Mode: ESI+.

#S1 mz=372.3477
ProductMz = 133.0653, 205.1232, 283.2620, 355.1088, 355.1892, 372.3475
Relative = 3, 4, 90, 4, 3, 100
assignment = -, -, C18H35O2+ (C4H11NO lost), -, -, precursor
Annotation?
Composition C22H46NO3+; not identified further. Observed at 110 s.
Possible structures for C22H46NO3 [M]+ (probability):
2-hexadecanoyloxyethyl-(2-hydroxyethyl)-dimethylazanium, CCCCCCCCCCCCCCCC(=O)OCC[N+](C)(C)CCO 0.30
none of these 0.70

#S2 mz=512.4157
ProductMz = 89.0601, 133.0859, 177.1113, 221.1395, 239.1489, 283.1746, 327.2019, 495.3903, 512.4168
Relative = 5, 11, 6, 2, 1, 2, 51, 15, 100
assignment = C4H9O2+, C6H13O3+, C8H17O4+, -, -, -, C14H31O8+, C26H55O8+ (NH3 lost), precursor
Best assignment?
C26H58NO8+; most likely C26H54O8 as [M+NH4]+. No structure assigned. Observed at 98 s.
Possible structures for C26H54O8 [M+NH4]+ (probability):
Dodecylheptaglycol, CCCCCCCCCCCCOCCOCCOCCOCCOCCOCCOCCO 0.18
CCCCCCCCCCC(C)OCCOCCOCCOCCOCCOCCOCCO (in silico) 0.07
CCCCCCCC(CCCC)OCCOCCOCCOCCOCCOCCOCCO 0.06
none of these 0.69

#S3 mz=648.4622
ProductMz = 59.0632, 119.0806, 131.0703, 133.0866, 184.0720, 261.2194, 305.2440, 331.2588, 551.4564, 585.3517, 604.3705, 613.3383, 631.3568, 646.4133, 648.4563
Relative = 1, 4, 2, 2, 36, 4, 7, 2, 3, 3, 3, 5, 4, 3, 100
assignment = -, -, C6H11O3+, -, C9H12O4+•, -, -, -, -, -, -, -, -, -, precursor
Identity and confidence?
Lipid: PC 26:1 (C34H66NO8P, [M+H]+). Sum composition; the individual chains are not resolved. Observed at 103 s.

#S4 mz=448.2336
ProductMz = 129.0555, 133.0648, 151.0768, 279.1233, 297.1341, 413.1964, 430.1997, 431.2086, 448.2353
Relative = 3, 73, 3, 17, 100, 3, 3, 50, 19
assignment = -, C9H9O+, -, C15H19O5+, C15H21O6+, -, -, C24H31O7+ (NH3 lost), precursor
What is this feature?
C24H34NO7+; most likely C24H30O7 as [M+NH4]+. No structure assigned. Observed at 34 s.

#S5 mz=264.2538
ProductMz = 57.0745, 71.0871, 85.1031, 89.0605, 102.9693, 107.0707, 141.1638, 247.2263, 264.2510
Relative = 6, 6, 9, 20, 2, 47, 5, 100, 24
assignment = -, -, -, -, -, C4H11O3+, C10H21+, C14H31O3+ (NH3 lost), precursor
Which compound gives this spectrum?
C14H34NO3+; most likely C14H30O3 as [M+NH4]+. No structure assigned. Observed at 78 s.
Possible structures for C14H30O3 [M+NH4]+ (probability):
2-(2-decoxyethoxy)ethanol, CCCCCCCCCCOCCOCCO 0.42
2-[2-(8-methylnonoxy)ethoxy]ethanol, CC(C)CCCCCCCOCCOCCO 0.05
2-[2-(3-methylnonoxy)ethoxy]ethanol, CCCCCCC(C)CCOCCOCCO 0.04
2-[2-(7-methylnonoxy)ethoxy]ethanol, CCC(C)CCCCCCOCCOCCO 0.03
none of these 0.46

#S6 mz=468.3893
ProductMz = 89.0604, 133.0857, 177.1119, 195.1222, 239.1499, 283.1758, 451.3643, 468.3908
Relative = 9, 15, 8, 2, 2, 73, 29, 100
assignment = -, -, -, -, -, C12H27O7+, C24H51O7+ (NH3 lost), precursor
What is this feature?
C24H54NO7+; most likely C24H50O7 as [M+NH4]+. No structure assigned. Observed at 100 s.
Possible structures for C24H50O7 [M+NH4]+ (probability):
Hexaethylene glycol monododecyl ether, CCCCCCCCCCCCOCCOCCOCCOCCOCCOCCO 0.45
CCCCCCCCCCC(C)OCCOCCOCCOCCOCCOCCO (in silico) 0.04
CCCCCCCC(CCCC)OCCOCCOCCOCCOCCOCCO 0.03
none of these 0.48

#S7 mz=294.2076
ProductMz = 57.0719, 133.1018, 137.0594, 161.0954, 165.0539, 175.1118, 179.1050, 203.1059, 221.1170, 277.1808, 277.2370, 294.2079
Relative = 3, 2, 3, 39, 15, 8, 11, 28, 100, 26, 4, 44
assignment = -, -, -, C11H13O+, C9H9O3+, C12H15O+, -, -, C13H17O3+ (C4H11N lost), C17H25O3+ (NH3 lost), -, precursor
Best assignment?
Composition C17H28NO3+; not identified further. Observed at 55 s.

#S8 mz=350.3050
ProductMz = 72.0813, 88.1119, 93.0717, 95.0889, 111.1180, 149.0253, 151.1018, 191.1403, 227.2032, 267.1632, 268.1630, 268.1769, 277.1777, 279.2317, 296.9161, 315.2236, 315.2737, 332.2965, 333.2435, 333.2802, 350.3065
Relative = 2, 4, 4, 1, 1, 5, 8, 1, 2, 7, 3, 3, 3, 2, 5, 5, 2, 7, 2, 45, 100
assignment = -, C5H14N+, -, -, -, -, -, -, -, -, -, -, -, -, -, -, -, C22H38NO+ (H2O lost), -, C22H37O2+ (NH3 lost), precursor
Identity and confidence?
Composition C22H40NO2+; not identified further. Observed at 94 s.

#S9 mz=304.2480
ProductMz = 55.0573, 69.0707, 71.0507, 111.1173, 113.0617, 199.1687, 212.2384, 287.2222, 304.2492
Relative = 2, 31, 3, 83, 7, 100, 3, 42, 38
assignment = -, C5H9+, -, C8H15+, -, C12H23O2+, -, C16H31O4+ (NH3 lost), precursor
What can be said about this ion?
Composition C16H34NO4+; not identified further. Observed at 97 s.

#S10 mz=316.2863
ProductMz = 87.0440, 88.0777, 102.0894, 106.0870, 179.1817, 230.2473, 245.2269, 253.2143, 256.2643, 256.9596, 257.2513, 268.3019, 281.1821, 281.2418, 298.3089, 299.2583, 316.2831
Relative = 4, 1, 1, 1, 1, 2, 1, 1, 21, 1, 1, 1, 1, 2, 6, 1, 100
assignment = C4H7O2+, -, -, -, -, C14H32NO+ (C4H6O2 lost), C18H29+ (H9NO3 lost), -, C16H34NO+ (C2H4O2 lost), -, -, -, -, -, -, C18H35O3+ (NH3 lost), precursor
Annotation?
Composition C18H38NO3+; not identified further. Observed at 120 s.

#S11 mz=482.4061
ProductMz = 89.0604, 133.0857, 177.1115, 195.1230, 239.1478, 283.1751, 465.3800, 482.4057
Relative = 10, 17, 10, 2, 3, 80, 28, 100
assignment = -, -, -, -, -, C12H27O7+, C25H53O7+ (NH3 lost), precursor
Identity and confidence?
C25H56NO7+; most likely C25H52O7 as [M+NH4]+. No structure assigned. Likely class: Organooxygen compounds. Observed at 121 s.
Possible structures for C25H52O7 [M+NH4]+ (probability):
CCCCCCCCCCCCCOCCOCCOCCOCCOCCOCCO 0.22
CCCCCCCCCCCC(C)OCCOCCOCCOCCOCCOCCO (in silico) 0.10
none of these 0.68

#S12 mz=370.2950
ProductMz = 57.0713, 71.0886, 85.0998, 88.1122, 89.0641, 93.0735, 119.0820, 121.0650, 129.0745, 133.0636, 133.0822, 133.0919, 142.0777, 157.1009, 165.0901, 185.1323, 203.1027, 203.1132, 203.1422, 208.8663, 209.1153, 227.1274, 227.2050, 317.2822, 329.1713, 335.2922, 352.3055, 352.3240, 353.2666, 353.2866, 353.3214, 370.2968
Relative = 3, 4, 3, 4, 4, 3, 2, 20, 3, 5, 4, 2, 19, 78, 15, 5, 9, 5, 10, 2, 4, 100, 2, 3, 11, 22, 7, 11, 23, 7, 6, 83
assignment = -, -, -, -, -, -, -, C8H9O+, -, -, -, -, C11H10+•, C12H13+, C10H13O2+, C14H17+, -, -, C14H19O+, -, -, C12H19O4+, -, -, -, -, -, -, C21H37O4+ (NH3 lost), -, -, precursor
Identity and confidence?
C21H40NO4+; most likely C21H36O4 as [M+NH4]+. No structure assigned. Observed at 97 s.
Possible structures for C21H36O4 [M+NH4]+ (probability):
CCCCCCC(C)(C)c1ccc(OCCOCCOCCO)cc1 0.38
none of these 0.62

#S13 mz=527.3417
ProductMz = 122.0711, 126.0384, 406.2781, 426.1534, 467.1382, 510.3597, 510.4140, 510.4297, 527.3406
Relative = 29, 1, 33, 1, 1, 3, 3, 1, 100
assignment = C6H8N3+, -, C24H40NO2S+, -, -, -, -, -, precursor
What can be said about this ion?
C30H47N4O2S+; most likely C30H47N4O2S as [M]+. No structure assigned. Observed at 93 s.
Possible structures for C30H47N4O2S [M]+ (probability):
CCCCCC=CCC=CCCCCCCCC(=O)OCCc1sc[n+](Cc2cnc(C)nc2N)c1C (in silico) 0.13
CCCCCC=CCC=CCCCCCCCC(=O)Nc1nc(C)ncc1C[n+]1csc(CCO)c1C (in silico) 0.06
none of these 0.81

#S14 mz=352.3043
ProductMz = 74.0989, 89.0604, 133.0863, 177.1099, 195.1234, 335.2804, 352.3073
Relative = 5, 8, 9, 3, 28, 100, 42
assignment = -, -, -, -, C8H19O5+, C18H39O5+ (NH3 lost), precursor
Which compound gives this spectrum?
C18H42NO5+; most likely C18H38O5 as [M+NH4]+. No structure assigned. Likely class: Organooxygen compounds. Observed at 69 s.
Possible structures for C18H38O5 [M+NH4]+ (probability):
2-[2-[2-(2-decoxyethoxy)ethoxy]ethoxy]ethanol, CCCCCCCCCCOCCOCCOCCOCCO 0.49
2-[2-[2-[2-(8-methylnonoxy)ethoxy]ethoxy]ethoxy]ethanol, CC(C)CCCCCCCOCCOCCOCCOCCO 0.04
none of these 0.47

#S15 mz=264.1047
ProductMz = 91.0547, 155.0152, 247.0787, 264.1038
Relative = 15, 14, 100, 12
assignment = C7H7+, C7H7O2S+, C14H15O2S+ (NH3 lost), precursor
Annotation?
Composition C14H18NO2S+; not identified further. Observed at 35 s.

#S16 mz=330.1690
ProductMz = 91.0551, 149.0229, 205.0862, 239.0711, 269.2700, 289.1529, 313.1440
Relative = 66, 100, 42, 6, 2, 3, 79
assignment = C7H7+, C8H5O3+, C12H13O3+, -, -, -, C19H21O4+ (NH3 lost)
Identity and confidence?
[M+NH4]+ of C19H20O4: Benzyl butyl phthalate, CCCCOC(=O)c1ccccc1C(=O)OCc1ccccc1, or an isomer much like it. Likely class: Benzene and substituted derivatives. Observed at 67 s.
Possible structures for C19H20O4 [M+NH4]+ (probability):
Benzyl butyl phthalate, CCCCOC(=O)c1ccccc1C(=O)OCc1ccccc1 0.99
none of these 0.01

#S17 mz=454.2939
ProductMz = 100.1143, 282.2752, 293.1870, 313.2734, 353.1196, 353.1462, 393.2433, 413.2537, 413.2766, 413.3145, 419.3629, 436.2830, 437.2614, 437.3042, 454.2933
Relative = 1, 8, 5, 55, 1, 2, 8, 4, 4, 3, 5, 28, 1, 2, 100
assignment = -, -, C14H30O4P+, C19H37O3+, -, -, -, -, -, -, -, C21H43NO6P+ (H2O lost), -, -, precursor
What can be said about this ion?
Lipid: LPE 16:0 (C21H44NO7P, [M+H]+). Observed at 102 s.

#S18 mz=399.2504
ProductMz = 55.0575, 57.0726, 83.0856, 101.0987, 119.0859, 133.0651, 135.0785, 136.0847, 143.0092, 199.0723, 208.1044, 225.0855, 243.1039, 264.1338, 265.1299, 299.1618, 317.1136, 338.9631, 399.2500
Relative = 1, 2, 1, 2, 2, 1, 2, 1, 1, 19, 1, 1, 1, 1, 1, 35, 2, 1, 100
assignment = -, -, C6H11+, -, -, -, -, -, -, C6H16O5P+, -, -, -, -, -, C12H28O6P+, -, -, precursor
What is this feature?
[M+H]+ of Tri(butoxyethyl)phosphate (C18H39O7P); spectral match. C(CCC)OCCOP(=O)(OCCOCCCC)OCCOCCCC Ambiguous: CCCCOC(C)OP(=O)(OC(C)OCCCC)OC(C)OCCCC fits too. Observed at 69 s.

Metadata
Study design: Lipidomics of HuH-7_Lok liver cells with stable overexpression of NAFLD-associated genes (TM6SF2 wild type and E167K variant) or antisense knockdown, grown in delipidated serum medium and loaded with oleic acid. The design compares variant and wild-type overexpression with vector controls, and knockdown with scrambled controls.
Run type: pooled QC
Method: positive mode QTOF
Project: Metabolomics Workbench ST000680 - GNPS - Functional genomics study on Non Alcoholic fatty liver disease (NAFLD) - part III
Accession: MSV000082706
